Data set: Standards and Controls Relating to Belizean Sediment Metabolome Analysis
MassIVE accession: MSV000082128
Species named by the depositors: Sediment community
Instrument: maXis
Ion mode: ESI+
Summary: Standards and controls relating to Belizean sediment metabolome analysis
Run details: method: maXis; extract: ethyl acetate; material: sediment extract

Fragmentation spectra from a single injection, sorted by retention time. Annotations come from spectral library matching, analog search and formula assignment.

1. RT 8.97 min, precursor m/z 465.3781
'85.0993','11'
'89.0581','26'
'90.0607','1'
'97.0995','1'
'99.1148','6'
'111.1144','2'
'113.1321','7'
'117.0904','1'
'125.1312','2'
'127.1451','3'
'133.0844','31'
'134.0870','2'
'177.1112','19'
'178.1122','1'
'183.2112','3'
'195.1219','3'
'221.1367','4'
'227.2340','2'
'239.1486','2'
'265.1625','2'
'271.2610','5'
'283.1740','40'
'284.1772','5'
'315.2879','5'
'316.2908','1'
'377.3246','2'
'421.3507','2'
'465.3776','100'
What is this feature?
Ion C25H53O7+, likely [M+H]+ of C25H52O7; structure open. Estimated probability 0.99.
Assigned peaks: 465.3776: precursor; 421.3507: C23H49O6+ (C2H4O lost); 377.3246: C21H45O5+ (C4H8O2 lost); 315.2879: C19H39O3+ (C6H14O4 lost); 283.1740: C12H27O7+ (C13H26 lost); 271.2610: C17H35O2+ (C8H18O5 lost); 265.1625: C12H25O6+; 195.1219: C8H19O5+; 125.1312: C9H17+; 113.1321: C8H17+
Candidates for C25H52O7 [M+H]+, with the chance of each: CCCCCCCCCCCCCOCCOCCOCCOCCOCCOCCO 0.34; CC(C)CCCCCCCCCCOCCOCCOCCOCCOCCOCCO 0.13; something else 0.53

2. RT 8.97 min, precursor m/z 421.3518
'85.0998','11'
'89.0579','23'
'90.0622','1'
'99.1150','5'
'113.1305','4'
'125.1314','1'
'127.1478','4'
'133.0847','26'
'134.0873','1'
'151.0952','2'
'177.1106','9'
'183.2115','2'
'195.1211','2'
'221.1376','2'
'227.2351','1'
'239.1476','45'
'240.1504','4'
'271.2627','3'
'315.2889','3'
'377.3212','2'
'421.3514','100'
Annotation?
Ion C23H49O6+, likely [M+H]+ of C23H48O6; structure open. Likely class: Organooxygen compounds. Estimated probability 0.97.
Assigned peaks: 421.3514: precursor; 239.1476: C10H23O6+ (C13H26 lost); 195.1211: C8H19O5+; 151.0952: C6H15O4+; 127.1478: C9H19+; 85.0998: C6H13+
Candidates for C23H48O6 [M+H]+, with the chance of each: 2-[2-[2-[2-(2-tridecoxyethoxy)ethoxy]ethoxy]ethoxy]ethanol, CCCCCCCCCCCCCOCCOCCOCCOCCOCCO 0.46; CC(C)CC(C)CC(C)CC(C)COCCOCCOCCOCCOCCO 0.04; CC(C)CC(C)CCCC(C)CCOCCOCCOCCOCCOCCO 0.03; something else 0.47

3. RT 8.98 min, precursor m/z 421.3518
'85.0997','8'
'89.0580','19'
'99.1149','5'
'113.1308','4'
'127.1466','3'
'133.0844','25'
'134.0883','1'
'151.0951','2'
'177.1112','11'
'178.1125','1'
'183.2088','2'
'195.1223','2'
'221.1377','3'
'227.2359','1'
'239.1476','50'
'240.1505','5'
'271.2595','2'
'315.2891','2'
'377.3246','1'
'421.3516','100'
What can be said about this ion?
Ion C23H49O6+, likely [M+H]+ of C23H48O6; structure open. Likely class: Organooxygen compounds. Estimated probability 0.97.
Assigned peaks: 421.3516: precursor; 239.1476: C10H23O6+ (C13H26 lost); 195.1223: C8H19O5+; 127.1466: C9H19+; 113.1308: C8H17+; 85.0997: C6H13+
Candidates for C23H48O6 [M+H]+, with the chance of each: 2-[2-[2-[2-(2-tridecoxyethoxy)ethoxy]ethoxy]ethoxy]ethanol, CCCCCCCCCCCCCOCCOCCOCCOCCOCCO 0.46; CC(C)CC(C)CC(C)CC(C)COCCOCCOCCOCCOCCO 0.04; CC(C)CC(C)CCCC(C)CCOCCOCCOCCOCCOCCO 0.03; something else 0.47

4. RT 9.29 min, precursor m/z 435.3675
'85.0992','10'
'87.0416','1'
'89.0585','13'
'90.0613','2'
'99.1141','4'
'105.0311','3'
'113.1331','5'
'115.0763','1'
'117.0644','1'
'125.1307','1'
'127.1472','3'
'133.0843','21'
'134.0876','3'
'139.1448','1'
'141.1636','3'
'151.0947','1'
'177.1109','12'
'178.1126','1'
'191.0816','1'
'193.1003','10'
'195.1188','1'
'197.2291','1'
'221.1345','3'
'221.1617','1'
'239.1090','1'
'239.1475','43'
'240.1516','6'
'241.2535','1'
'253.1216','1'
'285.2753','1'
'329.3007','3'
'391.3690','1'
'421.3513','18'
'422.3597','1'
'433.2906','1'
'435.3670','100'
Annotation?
Ion C24H51O6+, likely [M+H]+ of C24H50O6; structure open. Likely class: Organooxygen compounds. Estimated probability 0.96.
Assigned peaks: 435.3670: precursor; 239.1475: C10H23O6+ (C14H28 lost); 141.1636: C10H21+; 127.1472: C9H19+
Candidates for C24H50O6 [M+H]+, with the chance of each: CCCCCCCCCCCCCCOCCOCCOCCOCCOCCO 0.42; CCCCCCCCOCCOCCOCCOCCOCCOCCCCCC 0.11; CCCCCCCOCCOCCOCCOCCOCCOCCCCCCC 0.03; something else 0.44

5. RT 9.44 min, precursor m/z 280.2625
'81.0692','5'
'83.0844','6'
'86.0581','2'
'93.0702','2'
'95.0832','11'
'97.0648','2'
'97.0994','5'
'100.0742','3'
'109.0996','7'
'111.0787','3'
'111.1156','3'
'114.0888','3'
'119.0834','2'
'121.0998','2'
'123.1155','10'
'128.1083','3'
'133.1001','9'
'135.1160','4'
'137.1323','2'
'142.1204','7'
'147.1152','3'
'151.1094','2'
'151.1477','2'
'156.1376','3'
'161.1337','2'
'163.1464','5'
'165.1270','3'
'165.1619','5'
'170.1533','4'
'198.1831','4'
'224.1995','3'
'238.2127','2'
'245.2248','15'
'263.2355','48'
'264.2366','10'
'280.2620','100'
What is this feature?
Composition C18H34NO+; not identified further. Estimated probability 0.97.
Assigned peaks: 280.2620: precursor; 263.2355: C18H31O+ (NH3 lost); 245.2248: C18H29+ (H2O + NH3 lost); 224.1995: C14H26NO+ (C4H8 lost); 198.1831: C12H24NO+ (C6H10 lost); 170.1533: C10H20NO+ (C8H14 lost); 165.1619: C12H21+ (C6H13NO lost); 165.1270: C11H17O+ (C7H17N lost); 163.1464: C12H19+ (C6H15NO lost); 156.1376: C9H18NO+ (C9H16 lost); 151.1477: C11H19+ (C7H15NO lost); 147.1152: C11H15+ (C7H19NO lost); 137.1323: C10H17+ (C8H17NO lost); 135.1160: C10H15+ (C8H19NO lost); 133.1001: C10H13+ (C8H21NO lost); 123.1155: C9H15+ (C9H19NO lost); 121.0998: C9H13+ (C9H21NO lost); 111.1156: C8H15+ (C10H19NO lost); 111.0787: C7H11O+ (C11H23N lost); 109.0996: C8H13+ (C10H21NO lost); 100.0742: C5H10NO+ (C13H24 lost); 97.0648: C6H9O+ (C12H25N lost); 93.0702: C7H9+ (C11H25NO lost); 83.0844: C6H11+ (C12H23NO lost); 81.0692: C6H9+ (C12H25NO lost)

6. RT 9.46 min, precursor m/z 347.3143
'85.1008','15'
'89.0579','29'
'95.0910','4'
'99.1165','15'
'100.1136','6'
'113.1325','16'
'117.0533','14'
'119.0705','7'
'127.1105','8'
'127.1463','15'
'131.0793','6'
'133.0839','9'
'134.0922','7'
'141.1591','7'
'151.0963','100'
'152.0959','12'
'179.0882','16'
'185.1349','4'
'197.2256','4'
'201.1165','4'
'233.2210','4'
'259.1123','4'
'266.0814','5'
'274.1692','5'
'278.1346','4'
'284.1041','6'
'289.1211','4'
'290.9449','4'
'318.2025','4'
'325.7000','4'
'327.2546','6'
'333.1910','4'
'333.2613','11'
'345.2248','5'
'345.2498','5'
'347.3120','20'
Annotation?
Ion C20H43O4+, likely [M+H]+ of C20H42O4; structure open. Likely class: Organooxygen compounds. Estimated probability 0.90.
Assigned peaks: 347.3120: precursor; 197.2256: C14H29+ (C6H14O4 lost); 151.0963: C6H15O4+ (C14H28 lost); 127.1463: C9H19+; 127.1105: C8H15O+; 117.0533: C5H9O3+; 113.1325: C8H17+; 99.1165: C7H15+; 85.1008: C6H13+
Candidates for C20H42O4 [M+H]+, with the chance of each: 2-[2-(2-tetradecoxyethoxy)ethoxy]ethanol, CCCCCCCCCCCCCCOCCOCCOCCO 0.45; 2-[2-(2-tetradecan-2-yloxyethoxy)ethoxy]ethanol, CCCCCCCCCCCCC(C)OCCOCCOCCO 0.03; something else 0.52

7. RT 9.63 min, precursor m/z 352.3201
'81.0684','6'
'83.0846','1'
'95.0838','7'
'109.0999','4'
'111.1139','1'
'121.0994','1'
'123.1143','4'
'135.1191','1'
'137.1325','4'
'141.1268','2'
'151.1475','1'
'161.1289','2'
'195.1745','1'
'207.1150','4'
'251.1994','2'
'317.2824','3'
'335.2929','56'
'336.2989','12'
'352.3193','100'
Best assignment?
Composition C22H42NO2+; not identified further. Estimated probability 0.99.
Assigned peaks: 352.3193: precursor; 335.2929: C22H39O2+ (NH3 lost); 317.2824: C22H37O+ (H2O + NH3 lost); 141.1268: C9H17O+; 137.1325: C10H17+; 109.0999: C8H13+; 81.0684: C6H9+

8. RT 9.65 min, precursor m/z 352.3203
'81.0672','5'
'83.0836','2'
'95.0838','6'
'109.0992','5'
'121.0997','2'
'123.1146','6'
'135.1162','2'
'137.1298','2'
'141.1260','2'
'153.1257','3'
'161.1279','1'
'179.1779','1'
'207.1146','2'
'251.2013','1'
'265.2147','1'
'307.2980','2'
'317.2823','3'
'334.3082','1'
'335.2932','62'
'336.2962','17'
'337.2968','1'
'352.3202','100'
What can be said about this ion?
Composition C22H42NO2+; not identified further. Estimated probability 0.99.
Assigned peaks: 352.3202: precursor; 335.2932: C22H39O2+ (NH3 lost); 317.2823: C22H37O+ (H2O + NH3 lost); 153.1257: C10H17O+ (C12H25NO lost)

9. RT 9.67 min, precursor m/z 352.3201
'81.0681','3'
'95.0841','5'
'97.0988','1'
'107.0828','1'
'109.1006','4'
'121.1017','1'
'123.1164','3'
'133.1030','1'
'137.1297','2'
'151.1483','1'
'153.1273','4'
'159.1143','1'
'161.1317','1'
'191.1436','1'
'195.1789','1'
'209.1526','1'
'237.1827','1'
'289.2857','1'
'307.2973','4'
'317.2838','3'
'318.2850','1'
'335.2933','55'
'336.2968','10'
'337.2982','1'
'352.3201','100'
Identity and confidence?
Composition C22H42NO2+; not identified further. Estimated probability 0.99.
Assigned peaks: 352.3201: precursor; 335.2933: C22H39O2+ (NH3 lost); 307.2973: C21H39O+ (CH3NO lost); 153.1273: C10H17O+ (C12H25NO lost); 123.1164: C9H15+; 109.1006: C8H13+; 95.0841: C7H11+

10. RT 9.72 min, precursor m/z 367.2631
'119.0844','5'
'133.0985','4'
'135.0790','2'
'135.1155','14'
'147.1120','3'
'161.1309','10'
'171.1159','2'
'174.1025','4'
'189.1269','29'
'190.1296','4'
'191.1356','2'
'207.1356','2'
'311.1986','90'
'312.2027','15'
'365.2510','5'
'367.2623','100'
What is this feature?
Composition C25H35O2+; not identified further. Estimated probability 0.92.
Assigned peaks: 367.2623: precursor; 311.1986: C21H27O2+ (C4H8 lost); 189.1269: C13H17O+ (C12H18O lost); 161.1309: C12H17+; 135.1155: C10H15+; 119.0844: C9H11+

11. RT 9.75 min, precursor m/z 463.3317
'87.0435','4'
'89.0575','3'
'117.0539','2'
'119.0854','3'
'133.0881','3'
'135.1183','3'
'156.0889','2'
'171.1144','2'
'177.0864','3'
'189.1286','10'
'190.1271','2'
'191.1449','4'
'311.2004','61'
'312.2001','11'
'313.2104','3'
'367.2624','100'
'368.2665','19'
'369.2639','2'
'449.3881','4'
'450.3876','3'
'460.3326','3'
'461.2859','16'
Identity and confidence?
Not annotated.

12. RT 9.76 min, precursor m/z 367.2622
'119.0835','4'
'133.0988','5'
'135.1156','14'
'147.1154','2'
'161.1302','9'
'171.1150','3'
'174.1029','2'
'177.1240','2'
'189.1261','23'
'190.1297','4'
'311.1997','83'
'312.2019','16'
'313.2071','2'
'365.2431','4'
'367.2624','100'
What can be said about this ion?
Composition C25H35O2+; not identified further. Estimated probability 0.92.
Assigned peaks: 367.2624: precursor; 311.1997: C21H27O2+ (C4H8 lost); 189.1261: C13H17O+ (C12H18O lost); 135.1156: C10H15+

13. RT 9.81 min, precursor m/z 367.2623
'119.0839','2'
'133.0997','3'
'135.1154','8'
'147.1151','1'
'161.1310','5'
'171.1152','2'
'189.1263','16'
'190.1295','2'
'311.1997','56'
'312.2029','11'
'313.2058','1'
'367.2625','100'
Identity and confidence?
Composition C25H35O2+; not identified further. Estimated probability 0.92.
Assigned peaks: 367.2625: precursor; 311.1997: C21H27O2+ (C4H8 lost); 189.1263: C13H17O+ (C12H18O lost); 161.1310: C12H17+; 135.1154: C10H15+; 133.0997: C10H13+; 119.0839: C9H11+

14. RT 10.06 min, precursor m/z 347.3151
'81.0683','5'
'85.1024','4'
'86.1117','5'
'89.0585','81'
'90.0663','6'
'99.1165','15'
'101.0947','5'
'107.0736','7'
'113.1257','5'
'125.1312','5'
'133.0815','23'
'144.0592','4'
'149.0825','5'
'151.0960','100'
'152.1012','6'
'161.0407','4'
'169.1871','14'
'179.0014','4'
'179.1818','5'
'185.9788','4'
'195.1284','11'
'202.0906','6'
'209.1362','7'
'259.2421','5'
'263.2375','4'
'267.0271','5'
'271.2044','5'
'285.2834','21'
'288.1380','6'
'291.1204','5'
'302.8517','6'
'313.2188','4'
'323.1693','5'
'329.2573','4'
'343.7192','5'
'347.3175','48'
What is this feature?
Ion C20H43O4+, likely [M+H]+ of C20H42O4; structure open. Likely class: Organooxygen compounds. Estimated probability 0.95.
Assigned peaks: 151.0960: C6H15O4+ (C14H28 lost); 125.1312: C9H17+; 101.0947: C6H13O+; 99.1165: C7H15+
Candidates for C20H42O4 [M+H]+, with the chance of each: 2-[2-(2-tetradecoxyethoxy)ethoxy]ethanol, CCCCCCCCCCCCCCOCCOCCOCCO 0.44; 2-[2-(2-tetradecan-7-yloxyethoxy)ethoxy]ethanol, CCCCCCCC(CCCCCC)OCCOCCOCCO 0.03; 1-[2-[2-(2-hexoxyethoxy)ethoxy]ethoxy]octane, CCCCCCCCOCCOCCOCCOCCCCCC 0.03; 2-[2-(2-tetradecan-5-yloxyethoxy)ethoxy]ethanol, CCCCCCCCCC(CCCC)OCCOCCOCCO 0.03; something else 0.47

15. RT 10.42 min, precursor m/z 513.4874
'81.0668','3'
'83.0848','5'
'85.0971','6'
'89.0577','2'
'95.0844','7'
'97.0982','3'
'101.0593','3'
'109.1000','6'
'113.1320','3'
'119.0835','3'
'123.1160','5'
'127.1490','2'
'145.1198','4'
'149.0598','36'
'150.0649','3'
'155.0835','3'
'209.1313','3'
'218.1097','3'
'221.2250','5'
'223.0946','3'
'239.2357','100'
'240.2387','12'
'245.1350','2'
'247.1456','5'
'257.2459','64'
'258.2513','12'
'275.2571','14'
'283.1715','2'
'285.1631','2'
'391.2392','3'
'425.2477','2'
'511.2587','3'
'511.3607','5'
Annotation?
Composition C32H65O4+; not identified further. Estimated probability 0.96.
Assigned peaks: 275.2571: C16H35O3+; 257.2459: C16H33O2+; 239.2357: C16H31O+; 221.2250: C16H29+; 123.1160: C9H15+; 109.1000: C8H13+; 95.0844: C7H11+; 83.0848: C6H11+

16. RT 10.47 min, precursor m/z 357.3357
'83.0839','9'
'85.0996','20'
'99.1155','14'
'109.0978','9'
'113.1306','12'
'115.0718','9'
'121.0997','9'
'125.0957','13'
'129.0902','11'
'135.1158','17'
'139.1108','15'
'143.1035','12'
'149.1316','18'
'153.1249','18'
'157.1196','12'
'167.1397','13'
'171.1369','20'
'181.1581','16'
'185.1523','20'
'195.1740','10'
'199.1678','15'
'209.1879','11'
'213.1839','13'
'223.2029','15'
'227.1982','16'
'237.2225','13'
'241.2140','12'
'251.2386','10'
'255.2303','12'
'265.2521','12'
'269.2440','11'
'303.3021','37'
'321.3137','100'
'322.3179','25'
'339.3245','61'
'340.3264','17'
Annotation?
Composition C22H45O3+; not identified further. Likely class: Fatty Acyls. Estimated probability 1.00.
Assigned peaks: 339.3245: C22H43O2+ (H2O lost); 321.3137: C22H41O+ (2 H2O lost); 303.3021: C22H39+ (3 H2O lost); 255.2303: C16H31O2+ (C6H14O lost); 241.2140: C15H29O2+ (C7H16O lost); 227.1982: C14H27O2+ (C8H18O lost); 213.1839: C13H25O2+ (C9H20O lost); 199.1678: C12H23O2+ (C10H22O lost); 195.1740: C13H23O+ (C9H22O2 lost); 185.1523: C11H21O2+ (C11H24O lost); 181.1581: C12H21O+ (C10H24O2 lost); 171.1369: C10H19O2+ (C12H26O lost); 149.1316: C11H17+; 139.1108: C9H15O+; 135.1158: C10H15+; 129.0902: C7H13O2+; 125.0957: C8H13O+; 121.0997: C9H13+; 99.1155: C7H15+

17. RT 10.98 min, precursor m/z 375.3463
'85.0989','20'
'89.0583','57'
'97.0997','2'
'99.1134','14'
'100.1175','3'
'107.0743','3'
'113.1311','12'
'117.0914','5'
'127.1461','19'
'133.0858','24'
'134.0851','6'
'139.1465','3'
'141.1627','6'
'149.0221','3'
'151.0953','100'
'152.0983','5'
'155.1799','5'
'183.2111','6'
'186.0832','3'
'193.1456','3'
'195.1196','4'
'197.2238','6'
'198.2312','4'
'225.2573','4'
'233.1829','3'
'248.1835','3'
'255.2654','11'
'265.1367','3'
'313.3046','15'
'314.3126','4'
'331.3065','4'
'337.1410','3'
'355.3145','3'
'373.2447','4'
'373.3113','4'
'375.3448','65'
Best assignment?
Ion C22H47O4+, likely [M+H]+ of C22H46O4; structure open. Estimated probability 0.97.
Assigned peaks: 375.3448: precursor; 255.2654: C17H35O+ (C5H12O3 lost); 151.0953: C6H15O4+; 141.1627: C10H21+; 113.1311: C8H17+
Candidates for C22H46O4 [M+H]+, with the chance of each: 2-[2-(2-hexadecoxyethoxy)ethoxy]ethanol, CCCCCCCCCCCCCCCCOCCOCCOCCO 0.45; something else 0.55

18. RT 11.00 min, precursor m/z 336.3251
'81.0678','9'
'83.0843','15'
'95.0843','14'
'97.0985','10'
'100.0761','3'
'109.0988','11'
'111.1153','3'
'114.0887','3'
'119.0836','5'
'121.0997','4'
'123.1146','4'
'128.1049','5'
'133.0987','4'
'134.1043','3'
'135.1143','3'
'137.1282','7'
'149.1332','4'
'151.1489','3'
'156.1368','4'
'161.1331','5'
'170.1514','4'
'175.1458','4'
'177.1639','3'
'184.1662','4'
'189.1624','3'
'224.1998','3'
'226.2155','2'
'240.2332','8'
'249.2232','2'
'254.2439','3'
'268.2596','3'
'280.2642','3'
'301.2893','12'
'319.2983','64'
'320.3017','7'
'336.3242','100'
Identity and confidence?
Composition C22H42NO+; not identified further. Estimated probability 0.98.
Assigned peaks: 336.3242: precursor; 319.2983: C22H39O+ (NH3 lost); 224.1998: C14H26NO+ (C8H16 lost); 156.1368: C9H18NO+ (C13H24 lost); 121.0997: C9H13+; 111.1153: C8H15+; 95.0843: C7H11+; 83.0843: C6H11+

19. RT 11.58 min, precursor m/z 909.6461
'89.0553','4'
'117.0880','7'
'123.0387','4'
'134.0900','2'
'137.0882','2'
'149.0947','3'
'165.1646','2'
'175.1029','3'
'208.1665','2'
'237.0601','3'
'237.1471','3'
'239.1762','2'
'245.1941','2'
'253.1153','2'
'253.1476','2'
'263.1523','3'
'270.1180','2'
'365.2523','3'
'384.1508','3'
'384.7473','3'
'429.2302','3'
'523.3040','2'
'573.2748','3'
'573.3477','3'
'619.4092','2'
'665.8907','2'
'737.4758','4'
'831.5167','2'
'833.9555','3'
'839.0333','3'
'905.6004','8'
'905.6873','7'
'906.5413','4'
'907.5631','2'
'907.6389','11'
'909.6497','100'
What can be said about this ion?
Unknown.

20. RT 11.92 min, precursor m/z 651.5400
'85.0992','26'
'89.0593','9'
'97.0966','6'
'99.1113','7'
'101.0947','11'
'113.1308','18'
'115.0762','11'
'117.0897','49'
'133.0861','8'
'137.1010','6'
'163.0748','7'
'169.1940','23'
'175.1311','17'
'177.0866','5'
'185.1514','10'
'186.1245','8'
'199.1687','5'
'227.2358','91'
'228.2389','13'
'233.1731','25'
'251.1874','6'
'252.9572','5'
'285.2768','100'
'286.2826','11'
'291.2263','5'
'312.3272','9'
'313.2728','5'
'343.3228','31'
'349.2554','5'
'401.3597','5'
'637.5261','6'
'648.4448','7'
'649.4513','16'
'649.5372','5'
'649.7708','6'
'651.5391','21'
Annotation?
Ion C36H75O9+, likely [M+H]+ of C36H74O9; structure open. Likely class: Organooxygen compounds. Estimated probability 0.93.
Assigned peaks: 651.5391: precursor; 401.3597: C24H49O4+; 349.2554: C18H37O6+; 313.2728: C19H37O3+; 285.2768: C18H37O2+; 233.1731: C12H25O4+; 227.2358: C15H31O+; 199.1687: C12H23O2+; 185.1514: C11H21O2+; 175.1311: C9H19O3+; 169.1940: C12H25+; 163.0748: C10H11O2+; 117.0897: C6H13O2+; 113.1308: C8H17+; 101.0947: C6H13O+
Candidates for C36H74O9 [M+H]+, with the chance of each: CCCCCCCCCCCCOC(C)COC(C)COC(C)COC(C)COC(C)COC(C)COC(C)COC(C)CO 0.12; CCCCCCCCCCCCOCC(C)OCC(C)OCC(C)OCC(C)OCC(C)OCC(C)OCC(C)OCC(C)O (in silico) 0.09; something else 0.79

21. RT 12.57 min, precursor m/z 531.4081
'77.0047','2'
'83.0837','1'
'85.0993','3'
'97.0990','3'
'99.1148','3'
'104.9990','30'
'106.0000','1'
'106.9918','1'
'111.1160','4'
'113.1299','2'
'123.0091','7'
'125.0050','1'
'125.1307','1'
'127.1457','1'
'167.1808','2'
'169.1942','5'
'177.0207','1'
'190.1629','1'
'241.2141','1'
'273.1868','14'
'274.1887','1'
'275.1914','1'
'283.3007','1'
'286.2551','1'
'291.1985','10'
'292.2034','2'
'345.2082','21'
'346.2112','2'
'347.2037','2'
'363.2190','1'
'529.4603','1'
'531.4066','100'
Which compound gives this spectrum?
Level 2: C30H58O5S | [M+H]+ | CCCCCCCCCCCCOC(=O)CCSCCC(=O)OCCCCCCC(O)CCCCC Chain, branch and double-bond positions are not determined. Class: Organic acids and derivatives > Carboxylic acids and derivatives.
Assigned peaks: 531.4066: precursor; 363.2190: C18H35O5S+ (C12H24 lost); 345.2082: C18H33O4S+ (C12H26O lost); 273.1868: C15H29O2S+; 241.2141: C15H29O2+; 177.0207: C6H9O4S+; 169.1942: C12H25+; 125.1307: C9H17+; 111.1160: C8H15+; 104.9990: C3H5O2S+; 77.0047: C2H5OS+
